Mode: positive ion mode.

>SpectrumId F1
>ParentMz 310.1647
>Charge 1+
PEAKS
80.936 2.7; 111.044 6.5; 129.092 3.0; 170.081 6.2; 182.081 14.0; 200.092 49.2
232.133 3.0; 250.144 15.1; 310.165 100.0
The ion is C16H24NO5+. Likely class: Carboxylic acids and derivatives. RT = 5.3 min.
Fragment ions: 310.165: precursor; 250.144: C14H20NO3+ (C2H4O2 lost); 232.133: C14H18NO2+ (C2H6O3 lost); 200.092: C9H14NO4+; 182.081: C9H12NO3+; 170.081: C8H12NO3+; 129.092: C7H13O2+; 111.044: C6H7O2+

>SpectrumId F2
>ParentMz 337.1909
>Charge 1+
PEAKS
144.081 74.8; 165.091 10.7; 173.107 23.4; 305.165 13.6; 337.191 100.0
The ion is C21H25N2O2+. Likely class: Ibogan-type alkaloids. RT = 5.2 min.
Fragment ions: 337.191: precursor; 305.165: C20H21N2O+ (CH4O lost); 173.107: C11H13N2+; 165.091: C10H13O2+; 144.081: C10H10N+

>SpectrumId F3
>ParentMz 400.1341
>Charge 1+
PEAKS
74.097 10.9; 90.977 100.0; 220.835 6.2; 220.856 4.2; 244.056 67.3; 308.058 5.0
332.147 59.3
No annotation. RT = 4.9 min

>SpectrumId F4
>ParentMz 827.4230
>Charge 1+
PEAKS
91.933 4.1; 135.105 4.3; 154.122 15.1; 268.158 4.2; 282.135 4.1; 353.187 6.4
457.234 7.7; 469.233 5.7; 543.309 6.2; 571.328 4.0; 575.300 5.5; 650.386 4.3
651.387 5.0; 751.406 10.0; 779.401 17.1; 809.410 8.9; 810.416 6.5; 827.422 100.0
Likely formula C46H58N4O10 ([M+H]+, ion C46H59N4O10+). RT = 5.4 min.
Fragment ions: 827.422: precursor; 779.401: C45H55N4O8+ (CH4O2 lost); 751.406: C44H55N4O7+ (C2H4O3 lost); 575.300: C35H43O7+; 543.309: C33H41N3O4+•; 469.233: C26H33N2O6+; 457.234: C25H33N2O6+; 353.187: C21H25N2O3+; 282.135: C14H20NO5+; 268.158: C17H20N2O+•; 154.122: C9H16NO+; 135.105: C9H13N+•
Chance of each structure for C46H58N4O10 [M+H]+: CCC1(O)CC2CC(C(=O)OC)(c3cc4c(cc3OC)N(C)C3C(O)(C(=O)OC)C(OC(C)=O)C5(CC)C=CCN6CCC43C65)c3[nH]c4ccccc4c3CC[N+]([O-])(C2)C1 43%; not listed 57%

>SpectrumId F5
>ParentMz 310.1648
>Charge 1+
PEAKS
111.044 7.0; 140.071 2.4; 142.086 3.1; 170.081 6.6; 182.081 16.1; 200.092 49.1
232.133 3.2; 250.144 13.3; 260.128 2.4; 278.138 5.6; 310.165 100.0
The ion is C16H24NO5+. Likely class: Carboxylic acids and derivatives. RT = 5.0 min.
Fragment ions: 310.165: precursor; 278.138: C15H20NO4+ (CH4O lost); 260.128: C15H18NO3+ (CH6O2 lost); 250.144: C14H20NO3+ (C2H4O2 lost); 232.133: C14H18NO2+ (C2H6O3 lost); 200.092: C9H14NO4+; 182.081: C9H12NO3+; 170.081: C8H12NO3+; 142.086: C7H12NO2+; 140.071: C7H10NO2+; 111.044: C6H7O2+

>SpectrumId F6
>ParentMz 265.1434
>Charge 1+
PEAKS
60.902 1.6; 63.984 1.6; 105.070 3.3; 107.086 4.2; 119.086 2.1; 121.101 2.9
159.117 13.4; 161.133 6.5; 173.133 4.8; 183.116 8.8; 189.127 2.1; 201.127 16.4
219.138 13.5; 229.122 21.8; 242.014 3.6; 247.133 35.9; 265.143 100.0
The ion is C15H21O4+. RT = 5.0 min.
Fragment ions: 265.143: precursor; 247.133: C15H19O3+ (H2O lost); 229.122: C15H17O2+ (2 H2O lost); 219.138: C14H19O2+ (CH2O2 lost); 201.127: C14H17O+ (CH2O2 + H2O lost); 189.127: C13H17O+ (C2H4O3 lost); 173.133: C13H17+ (C2H4O4 lost); 161.133: C12H17+; 159.117: C12H15+; 121.101: C9H13+; 119.086: C9H11+; 107.086: C8H11+; 105.070: C8H9+

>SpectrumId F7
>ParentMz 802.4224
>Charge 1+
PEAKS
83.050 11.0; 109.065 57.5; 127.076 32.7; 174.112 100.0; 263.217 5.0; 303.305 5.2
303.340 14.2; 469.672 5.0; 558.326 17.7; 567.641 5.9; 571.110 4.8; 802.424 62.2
Likely formula C39H63NO16 ([M+H]+, ion C39H64NO16+). RT = 5.5 min.
Fragment ions: 802.424: precursor; 303.305: C22H39+; 174.112: C8H16NO3+; 127.076: C7H11O2+; 109.065: C7H9O+; 83.050: C5H7O+
Chance of each structure for C39H63NO16 [M+H]+: COC1C(OC(C)=O)CC(=O)OC(C)CC(O)CC=CC(=O)C(C)CC(CC=O)C1OC1OC(C)C(OC2CC(C)(O)C(OC(C)=O)C(C)O2)C(N(C)C)C1O 5%; COC1C(O)CC(=O)OC(C)CC=CC=CC(O)C(C)CC(CC=O)C1OC1OC(C)C(OC2CC(C)(O)C(OC(=O)CCC(=O)O)C(C)O2)C(N(C)C)C1O (in silico) 4%; Maridomycin VI, COC1C(OC(C)=O)CC(=O)OC(C)CC2OC2C=CC(O)C(C)CC(CC=O)C1OC1OC(C)C(OC2CC(C)(O)C(OC(C)=O)C(C)O2)C(N(C)C)C1O 4%; not listed 87%

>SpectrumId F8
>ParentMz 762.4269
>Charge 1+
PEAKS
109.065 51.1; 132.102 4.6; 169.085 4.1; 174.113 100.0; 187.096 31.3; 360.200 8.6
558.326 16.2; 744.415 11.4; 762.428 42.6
Likely formula C37H63NO15 ([M+H]+, ion C37H64NO15+). RT = 5.1 min.
Fragment ions: 762.428: precursor; 744.415: C37H62NO14+ (H2O lost); 187.096: C9H15O4+; 174.113: C8H16NO3+; 169.085: C9H13O3+; 132.102: C6H14NO2+; 109.065: C7H9O+
Chance of each structure for C37H63NO15 [M+H]+: COC(C(O)CC(=O)O)C(OC1OC(C)C(OC2CC(C)(O)C(OC(C)=O)C(C)O2)C(N(C)C)C1O)C(CC=O)CC(C)C(O)C=CC=CCC(C)O (in silico) 12%; COC1C(O)CC(=O)OC(C)CC2OC2CCC(O)C(C)CC(CC=O)C1OC1OC(C)C(OC2CC(C)(O)C(OC(C)=O)C(C)O2)C(N(C)C)C1O (in silico) 4%; not listed 84%

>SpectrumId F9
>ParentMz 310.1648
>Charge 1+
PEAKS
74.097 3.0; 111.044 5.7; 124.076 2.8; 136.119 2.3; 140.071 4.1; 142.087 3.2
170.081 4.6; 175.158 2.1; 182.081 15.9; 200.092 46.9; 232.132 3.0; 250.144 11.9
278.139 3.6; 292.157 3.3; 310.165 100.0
The ion is C16H24NO5+. Likely class: Carboxylic acids and derivatives. RT = 5.2 min.
Fragment ions: 310.165: precursor; 278.139: C15H20NO4+ (CH4O lost); 250.144: C14H20NO3+ (C2H4O2 lost); 200.092: C9H14NO4+; 182.081: C9H12NO3+; 170.081: C8H12NO3+; 142.087: C7H12NO2+; 140.071: C7H10NO2+; 124.076: C7H10NO+; 111.044: C6H7O2+; 74.097: C4H12N+

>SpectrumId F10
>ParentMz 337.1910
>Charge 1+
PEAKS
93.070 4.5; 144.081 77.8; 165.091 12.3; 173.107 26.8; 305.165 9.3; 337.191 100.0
The ion is C21H25N2O2+. Likely class: Ibogan-type alkaloids. RT = 4.9 min.
Fragment ions: 337.191: precursor; 305.165: C20H21N2O+ (CH4O lost); 173.107: C11H13N2+; 165.091: C10H13O2+; 144.081: C10H10N+; 93.070: C7H9+

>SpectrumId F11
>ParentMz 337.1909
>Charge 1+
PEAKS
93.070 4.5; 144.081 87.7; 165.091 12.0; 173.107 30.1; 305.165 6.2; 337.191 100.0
The ion is C21H25N2O2+. Likely class: Ibogan-type alkaloids. RT = 4.7 min.
Fragment ions: 337.191: precursor; 305.165: C20H21N2O+ (CH4O lost); 173.107: C11H13N2+; 165.091: C10H13O2+; 144.081: C10H10N+; 93.070: C7H9+

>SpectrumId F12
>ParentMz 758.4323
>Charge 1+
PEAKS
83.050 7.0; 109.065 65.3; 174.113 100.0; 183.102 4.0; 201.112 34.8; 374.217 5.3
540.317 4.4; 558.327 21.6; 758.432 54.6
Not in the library, but it fragments like Turimycin H-5 (COC1C(O)CC(=O)OC(C)CC=CC=CC(O)C(C)CC(CC=O)C1OC1OC(C)C(OC2CC(C)(O)C(OC(=O)CC(C)C)C(C)O2)C(N(C)C)C1O) offset by -28.0313 = -C2H4. Formula C38H63NO14, [M+H]+. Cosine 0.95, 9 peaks. RT = 5.4 min.
Fragment ions: 758.432: precursor; 558.327: C28H48NO10+; 540.317: C28H46NO9+; 201.112: C10H17O4+; 183.102: C10H15O3+; 174.113: C8H16NO3+; 109.065: C7H9O+; 83.050: C5H7O+

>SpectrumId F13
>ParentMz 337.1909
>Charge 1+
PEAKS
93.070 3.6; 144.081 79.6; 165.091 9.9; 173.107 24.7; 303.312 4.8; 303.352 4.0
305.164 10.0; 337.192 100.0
The ion is C21H25N2O2+. Likely class: Ibogan-type alkaloids. RT = 5.3 min.
Fragment ions: 337.192: precursor; 173.107: C11H13N2+; 165.091: C10H13O2+; 144.081: C10H10N+; 93.070: C7H9+

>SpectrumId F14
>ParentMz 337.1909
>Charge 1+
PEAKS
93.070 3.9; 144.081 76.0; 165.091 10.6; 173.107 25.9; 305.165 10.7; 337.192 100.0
The ion is C21H25N2O2+. Likely class: Ibogan-type alkaloids. RT = 4.8 min.
Fragment ions: 337.192: precursor; 305.165: C20H21N2O+ (CH4O lost); 173.107: C11H13N2+; 165.091: C10H13O2+; 144.081: C10H10N+; 93.070: C7H9+

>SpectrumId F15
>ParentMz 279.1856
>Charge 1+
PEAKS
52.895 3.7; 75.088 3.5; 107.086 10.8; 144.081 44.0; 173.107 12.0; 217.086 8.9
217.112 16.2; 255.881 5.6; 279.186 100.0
The ion is C19H23N2+. RT = 4.5 min.
Fragment ions: 279.186: precursor; 173.107: C11H13N2+; 144.081: C10H10N+; 107.086: C8H11+

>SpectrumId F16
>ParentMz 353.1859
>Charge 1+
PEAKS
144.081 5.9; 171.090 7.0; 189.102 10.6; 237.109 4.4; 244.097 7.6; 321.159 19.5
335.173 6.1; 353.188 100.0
The ion is C21H25N2O3+. RT = 4.8 min.
Fragment ions: 353.188: precursor; 321.159: C20H21N2O2+ (CH4O lost); 244.097: C14H14NO3+; 189.102: C11H13N2O+; 144.081: C10H10N+
Chance of each structure for C21H24N2O3 [M+H]+: Pandine, CCC1(O)CC2C3C(C(=O)OC)=C4Nc5ccccc5C45CCN(C31)C25 20%; CCC1CC2CC(C(=O)OC)=C3Nc4ccccc4C34CCN(C1=O)C24 5%; 16-hydroxytabersonine, CCC12C=CCN3CCC4(C(=C(C(=O)OC)C1)Nc1cc(O)ccc14)C32 4%; not listed 71%

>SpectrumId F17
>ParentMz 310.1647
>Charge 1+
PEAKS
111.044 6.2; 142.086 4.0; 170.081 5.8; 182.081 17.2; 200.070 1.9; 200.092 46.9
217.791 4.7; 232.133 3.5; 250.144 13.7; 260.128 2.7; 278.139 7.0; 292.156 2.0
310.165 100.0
The ion is C16H24NO5+. Likely class: Carboxylic acids and derivatives. RT = 5.1 min.
Fragment ions: 310.165: precursor; 278.139: C15H20NO4+ (CH4O lost); 260.128: C15H18NO3+ (CH6O2 lost); 250.144: C14H20NO3+ (C2H4O2 lost); 232.133: C14H18NO2+ (C2H6O3 lost); 200.092: C9H14NO4+; 182.081: C9H12NO3+; 170.081: C8H12NO3+; 142.086: C7H12NO2+; 111.044: C6H7O2+

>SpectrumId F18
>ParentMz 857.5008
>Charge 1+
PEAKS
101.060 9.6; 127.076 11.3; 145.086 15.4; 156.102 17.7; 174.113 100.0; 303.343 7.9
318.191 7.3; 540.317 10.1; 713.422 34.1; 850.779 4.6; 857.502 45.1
Likely formula C43H72N2O15 ([M+H]+, ion C43H73N2O15+). Likely class: Organooxygen compounds. RT = 5.4 min.
Fragment ions: 857.502: precursor; 713.422: C36H61N2O12+; 540.317: C28H46NO9+; 318.191: C15H28NO6+; 174.113: C8H16NO3+; 156.102: C8H14NO2+; 145.086: C7H13O3+; 127.076: C7H11O2+; 101.060: C5H9O2+

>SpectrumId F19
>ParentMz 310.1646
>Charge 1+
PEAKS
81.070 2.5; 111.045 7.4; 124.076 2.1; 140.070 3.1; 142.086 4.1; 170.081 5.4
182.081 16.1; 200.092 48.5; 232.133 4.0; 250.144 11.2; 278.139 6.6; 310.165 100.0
The ion is C16H24NO5+. Likely class: Carboxylic acids and derivatives. RT = 5.1 min.
Fragment ions: 310.165: precursor; 278.139: C15H20NO4+ (CH4O lost); 250.144: C14H20NO3+ (C2H4O2 lost); 232.133: C14H18NO2+ (C2H6O3 lost); 200.092: C9H14NO4+; 182.081: C9H12NO3+; 170.081: C8H12NO3+; 142.086: C7H12NO2+; 140.070: C7H10NO2+; 124.076: C7H10NO+; 111.045: C6H7O2+; 81.070: C6H9+

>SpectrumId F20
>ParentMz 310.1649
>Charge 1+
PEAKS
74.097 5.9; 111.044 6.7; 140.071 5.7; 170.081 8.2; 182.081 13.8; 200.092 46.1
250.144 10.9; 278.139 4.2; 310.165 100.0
The ion is C16H24NO5+. Likely class: Carboxylic acids and derivatives. RT = 5.4 min.
Fragment ions: 310.165: precursor; 278.139: C15H20NO4+ (CH4O lost); 250.144: C14H20NO3+ (C2H4O2 lost); 200.092: C9H14NO4+; 182.081: C9H12NO3+; 170.081: C8H12NO3+; 140.071: C7H10NO2+; 111.044: C6H7O2+; 74.097: C4H12N+

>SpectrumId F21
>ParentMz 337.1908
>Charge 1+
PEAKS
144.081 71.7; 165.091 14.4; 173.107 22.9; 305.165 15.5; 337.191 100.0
The ion is C21H25N2O2+. Likely class: Ibogan-type alkaloids. RT = 5.1 min.
Fragment ions: 337.191: precursor; 305.165: C20H21N2O+ (CH4O lost); 173.107: C11H13N2+; 165.091: C10H13O2+; 144.081: C10H10N+

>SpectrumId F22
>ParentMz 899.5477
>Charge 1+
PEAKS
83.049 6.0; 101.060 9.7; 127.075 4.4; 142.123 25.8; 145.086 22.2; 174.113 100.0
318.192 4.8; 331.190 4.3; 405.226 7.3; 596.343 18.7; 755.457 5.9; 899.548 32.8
Likely formula C46H78N2O15 ([M+H]+, ion C46H79N2O15+). Likely class: Organooxygen compounds. RT = 4.6 min.
Fragment ions: 899.548: precursor; 755.457: C40H67O13+; 596.343: C31H50NO10+; 318.192: C15H28NO6+; 174.113: C8H16NO3+; 145.086: C7H13O3+; 142.123: C8H16NO+; 127.075: C7H11O2+; 101.060: C5H9O2+; 83.049: C5H7O+
Chance of each structure for C46H78N2O15 [M+H]+: Spiramycin III, CCC(=O)OC1CC(=O)OC(C)CC=CC=CC(OC2CCC(N(C)C)C(C)O2)C(C)CC(CC=O)C(OC2OC(C)C(OC3CC(C)(O)C(O)C(C)O3)C(N(C)C)C2O)C1OC 47%; CCC(=O)OC1CC(=O)OC(C)CC=CC=CC(OC2CCC(N(C)C)C(C)O2)C(C)CC(OC=O)C(OC2OC(C)C(OC3CC(C)(O)C(O)C(C)O3)C(N(C)C)C2O)C1CC 9%; COC1C(OC(C)=O)CC(=O)OC(C)CC=CC=CC(OC2CCC(N(C)C)C(C)O2)C(C)CC(CC=O)C1OC1OC(C)C(OC2CC(C)(OC)C(O)C(C)O2)C(N(C)C)C1O (in silico) 4%; CCC(=O)OC1C(OC2C(CC=O)CC(C)C(OC3CCC(N(C)C)C(C)O3)C=CC=CCC(C)OC(=O)CC(O)C2OC)OC(C)C(OC2CC(C)(O)C(O)C(C)O2)C1N(C)C 3%; not listed 37%

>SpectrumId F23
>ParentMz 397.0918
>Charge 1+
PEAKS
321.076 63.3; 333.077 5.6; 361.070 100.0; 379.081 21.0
The ion is C21H17O8+. Likely class: Naphthacenes. RT = 4.8 min.
Fragment ions: 379.081: C21H15O7+ (H2O lost); 361.070: C21H13O6+ (2 H2O lost); 333.077: C20H13O5+ (CH2O2 + H2O lost); 321.076: C19H13O5+ (C2H4O3 lost)

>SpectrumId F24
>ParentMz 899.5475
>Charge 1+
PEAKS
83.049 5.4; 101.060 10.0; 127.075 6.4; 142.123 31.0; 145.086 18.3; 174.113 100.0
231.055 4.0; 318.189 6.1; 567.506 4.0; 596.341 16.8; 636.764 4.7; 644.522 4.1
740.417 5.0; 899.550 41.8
Likely formula C46H78N2O15 ([M+H]+, ion C46H79N2O15+). Likely class: Organooxygen compounds. RT = 4.8 min.
Fragment ions: 899.550: precursor; 174.113: C8H16NO3+; 145.086: C7H13O3+; 142.123: C8H16NO+; 127.075: C7H11O2+; 101.060: C5H9O2+; 83.049: C5H7O+
Chance of each structure for C46H78N2O15 [M+H]+: Spiramycin III, CCC(=O)OC1CC(=O)OC(C)CC=CC=CC(OC2CCC(N(C)C)C(C)O2)C(C)CC(CC=O)C(OC2OC(C)C(OC3CC(C)(O)C(O)C(C)O3)C(N(C)C)C2O)C1OC 47%; CCC(=O)OC1CC(=O)OC(C)CC=CC=CC(OC2CCC(N(C)C)C(C)O2)C(C)CC(OC=O)C(OC2OC(C)C(OC3CC(C)(O)C(O)C(C)O3)C(N(C)C)C2O)C1CC 9%; COC1C(OC(C)=O)CC(=O)OC(C)CC=CC=CC(OC2CCC(N(C)C)C(C)O2)C(C)CC(CC=O)C1OC1OC(C)C(OC2CC(C)(OC)C(O)C(C)O2)C(N(C)C)C1O (in silico) 4%; CCC(=O)OC1C(OC2C(CC=O)CC(C)C(OC3CCC(N(C)C)C(C)O3)C=CC=CCC(C)OC(=O)CC(O)C2OC)OC(C)C(OC2CC(C)(O)C(O)C(C)O2)C1N(C)C 3%; not listed 37%

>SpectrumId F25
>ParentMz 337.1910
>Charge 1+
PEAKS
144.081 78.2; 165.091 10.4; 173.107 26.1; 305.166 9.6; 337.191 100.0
The ion is C21H25N2O2+. Likely class: Ibogan-type alkaloids. RT = 5.0 min.
Fragment ions: 337.191: precursor; 305.166: C20H21N2O+ (CH4O lost); 173.107: C11H13N2+; 165.091: C10H13O2+; 144.081: C10H10N+

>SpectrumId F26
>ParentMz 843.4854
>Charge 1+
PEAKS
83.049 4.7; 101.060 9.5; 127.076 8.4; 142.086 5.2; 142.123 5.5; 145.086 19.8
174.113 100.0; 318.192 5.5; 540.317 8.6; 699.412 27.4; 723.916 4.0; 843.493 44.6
Likely formula C42H70N2O15 ([M+H]+, ion C42H71N2O15+). Likely class: Organooxygen compounds. RT = 5.0 min.
Fragment ions: 843.493: precursor; 699.412: C40H59O10+; 540.317: C28H46NO9+; 318.192: C15H28NO6+; 174.113: C8H16NO3+; 145.086: C7H13O3+; 142.123: C8H16NO+; 142.086: C7H12NO2+; 127.076: C7H11O2+; 101.060: C5H9O2+; 83.049: C5H7O+
Chance of each structure for C42H70N2O15 [M+H]+: COC1C(O)CC(=O)OC(C)CC=CC=CC(OC2CCC(NC=O)C(C)O2)C(C)CC(CC=O)C1OC1OC(C)C(OC2CC(C)(O)C(O)C(C)O2)C(N(C)C)C1O (in silico) 10%; not listed 90%

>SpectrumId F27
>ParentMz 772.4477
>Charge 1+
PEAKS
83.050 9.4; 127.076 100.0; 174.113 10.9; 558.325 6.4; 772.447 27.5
Likely formula C39H65NO14 ([M+H]+, ion C39H66NO14+). RT = 5.3 min.
Fragment ions: 772.447: precursor; 174.113: C8H16NO3+; 127.076: C7H11O2+; 83.050: C5H7O+
Chance of each structure for C39H65NO14 [M+H]+: Leucomycin A5, CCCC(=O)OC1C(C)OC(OC2C(C)OC(OC3C(CC=O)CC(C)C(O)C=CC=CCC(C)OC(=O)CC(O)C3OC)C(O)C2N(C)C)CC1(C)O 27%; CCCC(=O)OC1(C)CC(OC2C(C)OC(OC3C(CC=O)CC(C)C(O)C=CC=CCC(C)OC(=O)CC(O)C3OC)C(O)C2N(C)C)OC(C)C1O 12%; CCC(=O)OC1CC(=O)OC(C)CC=CC=CC(O)C(C)CC(CC=O)C(OC2OC(C)C(OC3CC(C)(OC)C(O)C(C)O3)C(N(C)C)C2O)C1OC 4%; not listed 57%

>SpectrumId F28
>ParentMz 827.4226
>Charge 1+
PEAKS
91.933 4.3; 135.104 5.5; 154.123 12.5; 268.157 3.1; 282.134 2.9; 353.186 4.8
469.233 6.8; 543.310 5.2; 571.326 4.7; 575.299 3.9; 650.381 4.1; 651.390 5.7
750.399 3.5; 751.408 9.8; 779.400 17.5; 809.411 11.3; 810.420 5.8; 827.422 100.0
Likely formula C46H58N4O10 ([M+H]+, ion C46H59N4O10+). RT = 5.3 min.
Fragment ions: 827.422: precursor; 810.420: C46H58N4O9+•; 809.411: C46H57N4O9+ (H2O lost); 779.400: C45H55N4O8+ (CH4O2 lost); 751.408: C44H55N4O7+ (C2H4O3 lost); 650.381: C37H52N3O7+; 575.299: C33H41N3O6+•; 571.326: C33H47O8+; 543.310: C35H43O5+; 469.233: C26H33N2O6+; 353.186: C21H25N2O3+; 282.134: C14H20NO5+; 268.157: C17H20N2O+•; 154.123: C9H16NO+; 135.104: C9H13N+•
Chance of each structure for C46H58N4O10 [M+H]+: CCC1(O)CC2CC(C(=O)OC)(c3cc4c(cc3OC)N(C)C3C(O)(C(=O)OC)C(OC(C)=O)C5(CC)C=CCN6CCC43C65)c3[nH]c4ccccc4c3CC[N+]([O-])(C2)C1 43%; not listed 57%

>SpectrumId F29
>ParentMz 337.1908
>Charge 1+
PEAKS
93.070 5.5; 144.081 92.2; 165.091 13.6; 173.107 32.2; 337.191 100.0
The ion is C21H25N2O2+. Likely class: Ibogan-type alkaloids. RT = 4.7 min.
Fragment ions: 337.191: precursor; 173.107: C11H13N2+; 165.091: C10H13O2+; 144.081: C10H10N+; 93.070: C7H9+

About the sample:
MS platform: Q Exactive HF
Preparation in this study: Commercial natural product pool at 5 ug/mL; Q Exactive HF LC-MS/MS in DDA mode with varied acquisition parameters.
Method: DDA, NCE 20
Dose: 5 ug/mL
Material: commercial natural products pool
Project: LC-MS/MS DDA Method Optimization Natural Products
